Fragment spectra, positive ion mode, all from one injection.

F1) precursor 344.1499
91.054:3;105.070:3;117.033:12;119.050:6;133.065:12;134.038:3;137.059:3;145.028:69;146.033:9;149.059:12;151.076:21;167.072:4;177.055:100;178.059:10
Putatively n-feruloyl-3-methoxytyramine (C19H21NO5, [M+H]+): COc1cc(C=CC(O)=NCCc2ccc(O)c(OC)c2)ccc1O. (Cinnamic acids and derivatives). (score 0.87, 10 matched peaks). It comes off at 273 s.
Assigned peaks: m/z 117.033 C8H5O+; m/z 119.050 C8H7O+; m/z 145.028 C9H5O2+ (C10H17NO3 lost); m/z 149.059 C9H9O2+ (C10H13NO3 lost); m/z 151.076 C9H11O2+ (C10H11NO3 lost); m/z 177.055 C10H9O3+ (C9H13NO2 lost)

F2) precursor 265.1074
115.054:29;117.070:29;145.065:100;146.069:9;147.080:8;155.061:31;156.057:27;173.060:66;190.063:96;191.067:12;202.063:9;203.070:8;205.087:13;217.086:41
The ion is C14H17O5+. (p = 0.97). It comes off at 277 s.
Assigned peaks: m/z 115.054 C9H7+ (C5H10O5 lost); m/z 117.070 C9H9+ (C5H8O5 lost); m/z 145.065 C10H9O+ (C4H8O4 lost); m/z 156.057 C11H8O+•; m/z 173.060 C11H9O2+ (C3H8O3 lost); m/z 190.063 C11H10O3+•; m/z 203.070 C12H11O3+ (C2H6O2 lost); m/z 205.087 C12H13O3+ (C2H4O2 lost); m/z 217.086 C13H13O3+ (CH4O2 lost)

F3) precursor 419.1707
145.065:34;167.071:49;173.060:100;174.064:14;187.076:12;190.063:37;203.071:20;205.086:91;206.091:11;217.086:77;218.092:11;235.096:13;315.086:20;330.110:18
C22H26O8, [M+H]+: syringaresinol or an isomer (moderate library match). COc1cc(C2OCC3C(c4cc(OC)c(O)c(OC)c4)OCC23)cc(OC)c1O. Belongs to Lignans, neolignans and related compounds > Furanoid lignans. It comes off at 279 s.
Assigned peaks: m/z 145.065 C10H9O+; m/z 167.071 C9H11O3+; m/z 173.060 C11H9O2+; m/z 187.076 C12H11O2+; m/z 190.063 C11H10O3+•; m/z 203.071 C12H11O3+; m/z 205.086 C12H13O3+; m/z 217.086 C13H13O3+; m/z 235.096 C13H15O4+ (C9H12O4 lost); m/z 315.086 C17H15O6+ (C5H12O2 lost); m/z 330.110 C18H18O6+•

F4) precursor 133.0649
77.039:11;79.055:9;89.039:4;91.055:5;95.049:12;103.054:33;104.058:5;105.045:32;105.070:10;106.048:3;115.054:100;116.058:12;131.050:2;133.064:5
The ion is C9H9O+. (p = 0.99). It comes off at 280 s.
Assigned peaks: m/z 77.039 C6H5+ (C3H4O lost); m/z 79.055 C6H7+ (C3H2O lost); m/z 89.039 C7H5+ (C2H4O lost); m/z 91.055 C7H7+ (C2H2O lost); m/z 95.049 C6H7O+ (C3H2 lost); m/z 103.054 C8H7+ (CH2O lost); m/z 105.070 C8H9+ (CO lost); m/z 115.054 C9H7+ (H2O lost); m/z 133.064 precursor
Structure candidates for C9H8O [M+H]+, most likely first: 2H-1-Benzopyran, C1=Cc2ccccc2OC1, p=0.17; 4-prop-2-ynylphenol, C#CCc1ccc(O)cc1, p=0.08; other, p=0.75

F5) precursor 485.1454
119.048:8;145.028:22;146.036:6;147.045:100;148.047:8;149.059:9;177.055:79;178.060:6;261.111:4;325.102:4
The ion is C25H25O10+. Likely class: Cinnamic acids and derivatives. (p = 1.00). It comes off at 304 s.
Assigned peaks: m/z 145.028 C9H5O2+; m/z 147.045 C9H7O2+; m/z 149.059 C9H9O2+; m/z 177.055 C10H9O3+

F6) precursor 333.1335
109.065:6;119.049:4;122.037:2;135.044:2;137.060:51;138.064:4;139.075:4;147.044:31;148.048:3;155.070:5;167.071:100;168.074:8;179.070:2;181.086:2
The ion is C18H21O6+. (p = 1.00). It comes off at 313 s.
Assigned peaks: m/z 109.065 C7H9O+; m/z 137.060 C8H9O2+ (C10H12O4 lost); m/z 139.075 C8H11O2+ (C10H10O4 lost); m/z 147.044 C9H7O2+ (C9H14O4 lost); m/z 155.070 C8H11O3+ (C10H10O3 lost); m/z 167.071 C9H11O3+ (C9H10O3 lost)

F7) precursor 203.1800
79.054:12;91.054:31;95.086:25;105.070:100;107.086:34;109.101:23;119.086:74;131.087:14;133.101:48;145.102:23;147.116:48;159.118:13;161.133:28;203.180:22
The ion is C15H23+. (p = 1.00). It comes off at 323 s.
Assigned peaks: m/z 79.054 C6H7+ (C9H16 lost); m/z 91.054 C7H7+ (C8H16 lost); m/z 95.086 C7H11+ (C8H12 lost); m/z 105.070 C8H9+ (C7H14 lost); m/z 107.086 C8H11+ (C7H12 lost); m/z 109.101 C8H13+ (C7H10 lost); m/z 119.086 C9H11+ (C6H12 lost); m/z 133.101 C10H13+ (C5H10 lost); m/z 145.102 C11H13+ (C4H10 lost); m/z 147.116 C11H15+ (C4H8 lost); m/z 161.133 C12H17+ (C3H6 lost); m/z 203.180 precursor

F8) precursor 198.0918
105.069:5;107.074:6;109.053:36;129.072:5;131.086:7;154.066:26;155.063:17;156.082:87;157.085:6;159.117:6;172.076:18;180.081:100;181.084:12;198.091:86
Likely formula C13H11NO ([M+H]+, ion C13H12NO+). (p = 0.98). It comes off at 334 s.
Assigned peaks: m/z 109.053 C6H7NO+•; m/z 131.086 C10H11+ (C3HNO lost); m/z 156.082 C11H10N+ (C2H2O lost); m/z 172.076 C11H10NO+ (C2H2 lost); m/z 180.081 C13H10N+ (H2O lost); m/z 198.091 precursor
Structure candidates for C13H11NO [M+H]+, most likely first: 1-(6-phenyl-2-pyridinyl)ethanone, CC(=O)c1cccc(-c2ccccc2)n1, p=0.06; 1-(5-phenyl-2-pyridinyl)ethanone, CC(=O)c1ccc(-c2ccccc2)cn1, p=0.04; other, p=0.90

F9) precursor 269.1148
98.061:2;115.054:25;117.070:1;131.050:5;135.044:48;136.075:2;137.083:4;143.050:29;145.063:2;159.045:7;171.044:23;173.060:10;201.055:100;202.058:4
Unknown. It comes off at 335 s.

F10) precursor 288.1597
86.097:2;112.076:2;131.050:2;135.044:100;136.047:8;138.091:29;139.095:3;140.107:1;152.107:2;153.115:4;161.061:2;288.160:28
[M+H]+, C17H21NO3, O=C(C=CCCc1ccc2c(c1)OCO2)N1CCCCC1, Piperanine [level 2]. Belongs to Benzodioxoles. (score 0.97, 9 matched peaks). It comes off at 358 s.
Assigned peaks: m/z 131.050 C9H7O+ (C8H15NO2 lost); m/z 135.044 C8H7O2+ methylenedioxybenzyl or methoxybenzoyl; m/z 138.091 C8H12NO+ (*C=CC(=O)N1CCCCC1); m/z 140.107 C8H14NO+ (*C=CC(=O)N1CCCCC1); m/z 152.107 C9H14NO+ (*CC=CC(=O)N1CCCCC1); m/z 161.061 C10H9O2+ (C7H13NO lost); m/z 288.160 precursor

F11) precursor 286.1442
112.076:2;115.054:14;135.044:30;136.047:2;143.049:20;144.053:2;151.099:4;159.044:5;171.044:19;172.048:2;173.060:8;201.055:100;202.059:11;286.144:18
Level 2: Piperine | C17H19NO3 | [M+H]+ | O=C(C=CC=Cc1ccc2c(c1)OCO2)N1CCCCC1. Compound class: Alkaloids and derivatives. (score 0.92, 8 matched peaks). It comes off at 361 s.
Assigned peaks: m/z 115.054 C9H7+ (C8H13NO3 lost); m/z 135.044 C8H7O2+ (C9H13NO lost); m/z 143.049 C10H7O+ (C7H13NO2 lost); m/z 159.044 C10H7O2+ (C7H13NO lost); m/z 171.044 C11H7O2+ (C6H13NO lost); m/z 173.060 C11H9O2+ (*C=CC=Cc1ccc2c(c1)OCO2); m/z 201.055 C12H9O3+ (*C(=O)C=CC=Cc1ccc2c(c1)OCO2); m/z 286.144 precursor

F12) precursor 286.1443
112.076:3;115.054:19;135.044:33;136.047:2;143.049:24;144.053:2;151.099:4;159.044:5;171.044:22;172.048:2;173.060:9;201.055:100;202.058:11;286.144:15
Level 2: Piperine | C17H19NO3 | [M+H]+ | O=C(C=CC=Cc1ccc2c(c1)OCO2)N1CCCCC1. (Alkaloids and derivatives). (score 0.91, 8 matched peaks). It comes off at 362 s.
Assigned peaks: m/z 112.076 C6H10NO+ (*C(=O)N1CCCCC1); m/z 115.054 C9H7+ (C8H13NO3 lost); m/z 135.044 C8H7O2+ (C9H13NO lost); m/z 143.049 C10H7O+ (C7H13NO2 lost); m/z 159.044 C10H7O2+ (C7H13NO lost); m/z 171.044 C11H7O2+ (C6H13NO lost); m/z 173.060 C11H9O2+ (*C=CC=Cc1ccc2c(c1)OCO2); m/z 201.055 C12H9O3+ (*C(=O)C=CC=Cc1ccc2c(c1)OCO2); m/z 286.144 precursor

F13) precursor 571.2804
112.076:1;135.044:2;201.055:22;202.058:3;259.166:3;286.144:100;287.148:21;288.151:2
The ion is C34H39N2O6+. Likely class: Benzodioxoles. (p = 1.00). It comes off at 364 s.
Assigned peaks: m/z 201.055 C12H9O3+; m/z 286.144 C17H20NO3+

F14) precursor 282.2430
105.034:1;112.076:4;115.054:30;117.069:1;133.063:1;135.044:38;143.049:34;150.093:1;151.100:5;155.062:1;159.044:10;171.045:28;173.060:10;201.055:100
Unknown. It comes off at 366 s.

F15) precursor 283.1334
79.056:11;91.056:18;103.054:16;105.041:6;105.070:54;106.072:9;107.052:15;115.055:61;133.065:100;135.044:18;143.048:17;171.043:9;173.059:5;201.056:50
The ion is C18H19O3+. (p = 0.98). It comes off at 372 s.
Assigned peaks: m/z 103.054 C8H7+ (C10H12O3 lost); m/z 105.070 C8H9+ (C10H10O3 lost); m/z 115.055 C9H7+ (C9H12O3 lost); m/z 133.065 C9H9O+ (C9H10O2 lost); m/z 135.044 C8H7O2+ (C10H12O lost); m/z 143.048 C10H7O+ (C8H12O2 lost); m/z 201.056 C12H9O3+ (C6H10 lost)
Structure candidates for C18H18O3 [M+H]+, most likely first: (2-ethylbenzoyl) 2-ethylbenzoate, CCc1ccccc1C(=O)OC(=O)c1ccccc1CC, p=0.28; other, p=0.72

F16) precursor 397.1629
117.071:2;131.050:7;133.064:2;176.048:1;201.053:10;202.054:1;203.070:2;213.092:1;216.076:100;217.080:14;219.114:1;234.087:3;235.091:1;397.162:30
Putatively 4-[2-(2,6-dimethoxy-4-prop-2-enylphenoxy)-1-hydroxypropyl]-2-methoxyphenol (C21H26O6, [M+Na]+): C=CCc1cc(OC)c(OC(C)C(O)c2ccc(O)c(OC)c2)c(OC)c1. Class: Lignans, neolignans and related compounds. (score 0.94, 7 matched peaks). It comes off at 373 s.
Assigned peaks: m/z 201.053 C10H10NaO3+ (C11H16O3 lost); m/z 203.070 C12H11O3+ (C9H15NaO3 lost); m/z 213.092 C14H13O2+ (C7H13NaO4 lost); m/z 216.076 C11H13NaO3+•; m/z 397.162 precursor

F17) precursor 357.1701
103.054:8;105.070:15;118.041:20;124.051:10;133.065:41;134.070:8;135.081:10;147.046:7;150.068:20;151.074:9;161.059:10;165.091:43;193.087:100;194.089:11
C21H26O6, seen as [M+H-H2O]+. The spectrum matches 4-[2-(2,6-dimethoxy-4-prop-2-enylphenoxy)-1-hydroxypropyl]-2-methoxyphenol, C=CCc1cc(OC)c(OC(C)C(O)c2ccc(O)c(OC)c2)c(OC)c1 (MSI level 2). Belongs to Lignans, neolignans and related compounds. It comes off at 373 s.
Assigned peaks: m/z 103.054 C8H7+; m/z 105.070 C8H9+; m/z 118.041 C8H6O+•; m/z 124.051 C7H8O2+•; m/z 133.065 C9H9O+; m/z 135.081 C9H11O+; m/z 150.068 C9H10O2+•; m/z 161.059 C10H9O2+ (C11H16O3 lost); m/z 165.091 C10H13O2+ (C11H12O3 lost); m/z 193.087 C11H13O3+ (*Oc1c(OC)cc(CC=C)cc1OC)

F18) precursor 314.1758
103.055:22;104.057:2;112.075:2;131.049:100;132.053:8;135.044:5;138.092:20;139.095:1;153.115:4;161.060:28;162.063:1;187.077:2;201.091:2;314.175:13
The ion is C19H24NO3+. Likely class: Benzodioxoles. (p = 1.00). It comes off at 389 s.
Assigned peaks: m/z 103.055 C8H7+; m/z 131.049 C9H7O+ (C10H17NO2 lost); m/z 135.044 C8H7O2+ (C11H17NO lost); m/z 138.092 C8H12NO+ (C11H12O2 lost); m/z 161.060 C10H9O2+ (C9H15NO lost); m/z 314.175 precursor

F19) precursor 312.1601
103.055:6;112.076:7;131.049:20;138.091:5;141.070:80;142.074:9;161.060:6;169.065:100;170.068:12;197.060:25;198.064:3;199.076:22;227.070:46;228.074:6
The ion is C19H22NO3+. Likely class: Benzodioxoles. (p = 1.00). It comes off at 393 s.
Assigned peaks: m/z 103.055 C8H7+; m/z 112.076 C6H10NO+; m/z 131.049 C9H7O+ (C10H15NO2 lost); m/z 138.091 C8H12NO+ (C11H10O2 lost); m/z 141.070 C11H9+ (C8H13NO3 lost); m/z 161.060 C10H9O2+ (C9H13NO lost); m/z 169.065 C12H9O+ (C7H13NO2 lost); m/z 197.060 C13H9O2+ (C6H13NO lost); m/z 199.076 C13H11O2+ (C6H11NO lost); m/z 227.070 C14H11O3+ (C5H11N lost)

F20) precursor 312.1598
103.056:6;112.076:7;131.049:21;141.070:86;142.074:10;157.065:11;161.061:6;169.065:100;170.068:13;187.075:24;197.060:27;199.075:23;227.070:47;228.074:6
The ion is C19H22NO3+. Likely class: Benzodioxoles. (p = 1.00). It comes off at 394 s.
Assigned peaks: m/z 112.076 C6H10NO+; m/z 131.049 C9H7O+ (C10H15NO2 lost); m/z 141.070 C11H9+ (C8H13NO3 lost); m/z 157.065 C11H9O+ (C8H13NO2 lost); m/z 161.061 C10H9O2+ (C9H13NO lost); m/z 169.065 C12H9O+ (C7H13NO2 lost); m/z 187.075 C12H11O2+ (C7H11NO lost); m/z 197.060 C13H9O2+ (C6H13NO lost); m/z 199.075 C13H11O2+ (C6H11NO lost); m/z 227.070 C14H11O3+ (C5H11N lost)

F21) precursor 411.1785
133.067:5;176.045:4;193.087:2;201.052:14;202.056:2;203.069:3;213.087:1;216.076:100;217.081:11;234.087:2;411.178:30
Likely formula C22H28O6 ([M+Na]+, ion C22H28NaO6+). (p = 0.98). It comes off at 399 s.
Assigned peaks: m/z 201.052 C10H10NaO3+; m/z 216.076 C11H13NaO3+•; m/z 411.178 precursor
Structure candidates for C22H28O6 [M+Na]+, most likely first: C=CCc1cc(OC)c(OC(C)C(O)c2ccc(OC)c(OC)c2)c(OC)c1, p=0.30; C=CCc1cc(OC)c(OC(C)C(OC)c2ccc(O)c(OC)c2)c(OC)c1, p=0.19; other, p=0.51

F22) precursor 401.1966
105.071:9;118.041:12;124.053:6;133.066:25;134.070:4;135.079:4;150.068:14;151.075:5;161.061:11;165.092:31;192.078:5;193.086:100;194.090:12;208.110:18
[M+H-H2O]+, C23H30O7, C=CCc1cc(OC)c(OC(C)C(O)c2cc(OC)c(OC)c(OC)c2)c(OC)c1, 2-(4-Allyl-2,6-dimethoxyphenoxy)-1-(3,4,5-trimethoxyphenyl)-1-propanol [level 2]. Belongs to Lignans, neolignans and related compounds. It comes off at 401 s.
Assigned peaks: m/z 105.071 C8H9+; m/z 118.041 C8H6O+•; m/z 133.066 C9H9O+; m/z 150.068 C9H10O2+•; m/z 151.075 C9H11O2+; m/z 161.061 C10H9O2+; m/z 165.092 C10H13O2+; m/z 193.086 C11H13O3+ (*Oc1c(OC)cc(CC=C)cc1OC); m/z 208.110 C12H16O3+•

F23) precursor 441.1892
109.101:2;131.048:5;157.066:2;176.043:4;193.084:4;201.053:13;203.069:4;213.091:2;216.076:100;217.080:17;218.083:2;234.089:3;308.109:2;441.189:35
Putatively 2-(4-Allyl-2,6-dimethoxyphenoxy)-1-(3,4,5-trimethoxyphenyl)-1-propanol (C23H30O7, [M+Na]+): C=CCc1cc(OC)c(OC(C)C(O)c2cc(OC)c(OC)c(OC)c2)c(OC)c1. Class: Lignans, neolignans and related compounds. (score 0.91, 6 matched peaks). It comes off at 401 s.
Assigned peaks: m/z 201.053 C10H10NaO3+; m/z 203.069 C10H12NaO3+; m/z 213.091 C14H13O2+; m/z 216.076 C11H13NaO3+•; m/z 441.189 precursor

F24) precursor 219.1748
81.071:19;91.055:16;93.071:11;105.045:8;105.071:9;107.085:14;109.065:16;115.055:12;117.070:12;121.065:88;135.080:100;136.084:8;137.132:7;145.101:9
The ion is C15H23O+. (p = 1.00). It comes off at 410 s.
Assigned peaks: m/z 81.071 C6H9+ (C9H14O lost); m/z 91.055 C7H7+ (C8H16O lost); m/z 93.071 C7H9+ (C8H14O lost); m/z 105.071 C8H9+ (C7H14O lost); m/z 107.085 C8H11+ (C7H12O lost); m/z 109.065 C7H9O+ (C8H14 lost); m/z 115.055 C9H7+ (C6H16O lost); m/z 117.070 C9H9+ (C6H14O lost); m/z 121.065 C8H9O+ (C7H14 lost); m/z 135.080 C9H11O+ (C6H12 lost); m/z 137.132 C10H17+ (C5H6O lost); m/z 145.101 C11H13+ (C4H10O lost)

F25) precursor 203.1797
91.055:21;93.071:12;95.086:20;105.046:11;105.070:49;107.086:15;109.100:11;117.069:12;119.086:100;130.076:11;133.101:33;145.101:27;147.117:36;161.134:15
The ion is C15H23+. (p = 1.00). It comes off at 412 s.
Assigned peaks: m/z 91.055 C7H7+ (C8H16 lost); m/z 93.071 C7H9+ (C8H14 lost); m/z 95.086 C7H11+ (C8H12 lost); m/z 105.070 C8H9+ (C7H14 lost); m/z 107.086 C8H11+ (C7H12 lost); m/z 117.069 C9H9+ (C6H14 lost); m/z 119.086 C9H11+ (C6H12 lost); m/z 133.101 C10H13+ (C5H10 lost); m/z 145.101 C11H13+ (C4H10 lost); m/z 147.117 C11H15+ (C4H8 lost)

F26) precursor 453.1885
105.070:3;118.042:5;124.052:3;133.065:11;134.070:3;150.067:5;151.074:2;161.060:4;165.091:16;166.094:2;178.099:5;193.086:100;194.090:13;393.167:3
[M+Na]+ of 2-(4-Allyl-2,6-dimethoxyphenoxy)-1-(3,4-dimethoxyphenyl)propyl acetate (C24H30O7); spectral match. C=CCc1cc(OC)c(OC(C)C(OC(C)=O)c2ccc(OC)c(OC)c2)c(OC)c1. Compound class: Benzene and substituted derivatives. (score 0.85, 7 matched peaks). It comes off at 416 s.
Assigned peaks: m/z 105.070 C8H9+; m/z 133.065 C9H9O+; m/z 161.060 C10H9O2+; m/z 165.091 C10H13O2+; m/z 193.086 C11H13O3+ (*Oc1c(OC)cc(CC=C)cc1OC); m/z 393.167 C22H26NaO5+ (C2H4O2 lost)

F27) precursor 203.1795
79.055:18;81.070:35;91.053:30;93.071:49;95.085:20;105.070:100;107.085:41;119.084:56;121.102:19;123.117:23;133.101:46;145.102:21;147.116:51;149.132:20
The ion is C15H23+. (p = 1.00). It comes off at 420 s.
Assigned peaks: m/z 81.070 C6H9+ (C9H14 lost); m/z 91.053 C7H7+ (C8H16 lost); m/z 93.071 C7H9+ (C8H14 lost); m/z 95.085 C7H11+ (C8H12 lost); m/z 105.070 C8H9+ (C7H14 lost); m/z 107.085 C8H11+ (C7H12 lost); m/z 121.102 C9H13+ (C6H10 lost); m/z 123.117 C9H15+ (C6H8 lost); m/z 133.101 C10H13+ (C5H10 lost); m/z 145.102 C11H13+ (C4H10 lost)

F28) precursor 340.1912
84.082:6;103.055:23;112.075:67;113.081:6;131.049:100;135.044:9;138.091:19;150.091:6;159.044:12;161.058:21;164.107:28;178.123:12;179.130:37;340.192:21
The ion is C21H26NO3+. Likely class: Benzodioxoles. (p = 0.99). It comes off at 424 s.
Assigned peaks: m/z 103.055 C8H7+; m/z 112.075 C6H10NO+; m/z 131.049 C9H7O+; m/z 135.044 C8H7O2+; m/z 138.091 C8H12NO+; m/z 150.091 C9H12NO+ (C12H14O2 lost); m/z 159.044 C10H7O2+ (C11H19NO lost); m/z 164.107 C10H14NO+ (C11H12O2 lost); m/z 178.123 C11H16NO+ (C10H10O2 lost); m/z 179.130 C11H17NO+•; m/z 340.192 precursor

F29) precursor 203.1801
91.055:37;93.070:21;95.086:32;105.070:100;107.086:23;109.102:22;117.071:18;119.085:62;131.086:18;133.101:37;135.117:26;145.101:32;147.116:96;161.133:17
The ion is C15H23+. (p = 1.00). It comes off at 424 s.
Assigned peaks: m/z 91.055 C7H7+ (C8H16 lost); m/z 93.070 C7H9+ (C8H14 lost); m/z 95.086 C7H11+ (C8H12 lost); m/z 105.070 C8H9+ (C7H14 lost); m/z 107.086 C8H11+ (C7H12 lost); m/z 109.102 C8H13+ (C7H10 lost); m/z 117.071 C9H9+ (C6H14 lost); m/z 119.085 C9H11+ (C6H12 lost); m/z 131.086 C10H11+ (C5H12 lost); m/z 133.101 C10H13+ (C5H10 lost); m/z 135.117 C10H15+ (C5H8 lost); m/z 145.101 C11H13+ (C4H10 lost); m/z 147.116 C11H15+ (C4H8 lost); m/z 161.133 C12H17+ (C3H6 lost)

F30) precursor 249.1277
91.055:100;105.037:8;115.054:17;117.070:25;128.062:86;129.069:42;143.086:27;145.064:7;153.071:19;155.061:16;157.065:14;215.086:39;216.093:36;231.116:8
Likely formula C18H16O ([M+H]+, ion C18H17O+). (p = 0.92). It comes off at 427 s.
Assigned peaks: m/z 91.055 C7H7+ (C11H10O lost); m/z 115.054 C9H7+ (C9H10O lost); m/z 117.070 C9H9+ (C9H8O lost); m/z 128.062 C10H8+•; m/z 129.069 C10H9+ (C8H8O lost); m/z 143.086 C11H11+ (C7H6O lost); m/z 145.064 C10H9O+ (C8H8 lost); m/z 153.071 C12H9+ (C6H8O lost); m/z 157.065 C11H9O+ (C7H8 lost); m/z 215.086 C17H11+ (CH6O lost); m/z 231.116 C18H15+ (H2O lost)
Structure candidates for C18H16O [M+H]+, most likely first: 1,6-diphenylhexa-3,5-dien-2-one, O=C(C=CC=Cc1ccccc1)Cc1ccccc1, p=0.08; 2-benzylidene-5-phenylpent-4-enal, O=CC(=Cc1ccccc1)CC=Cc1ccccc1, p=0.08; 6-benzylidene-8,9-dihydro-7H-benzo[7]annulen-5-one, O=C1C(=Cc2ccccc2)CCCc2ccccc21, p=0.04; 2-methyl-1,5-diphenylpenta-1,4-dien-3-one, CC(=Cc1ccccc1)C(=O)C=Cc1ccccc1, p=0.03; other, p=0.77

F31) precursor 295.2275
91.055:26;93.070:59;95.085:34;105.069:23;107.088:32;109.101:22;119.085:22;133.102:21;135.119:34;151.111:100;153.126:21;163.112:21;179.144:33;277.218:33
The ion is C18H31O3+. (p = 1.00). It comes off at 435 s.
Assigned peaks: m/z 93.070 C7H9+; m/z 95.085 C7H11+; m/z 109.101 C8H13+ (C10H18O3 lost); m/z 119.085 C9H11+ (C9H20O3 lost); m/z 133.102 C10H13+ (C8H18O3 lost); m/z 151.111 C10H15O+ (C8H16O2 lost); m/z 163.112 C11H15O+ (C7H16O2 lost); m/z 179.144 C12H19O+ (C6H12O2 lost)

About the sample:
Source given for the study: food metagenome
Mass spectrometer: maXis
Method: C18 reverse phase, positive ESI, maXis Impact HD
Material: food
Extract: ethanol-water
Study: GFOP - Food - Plate1-26;28
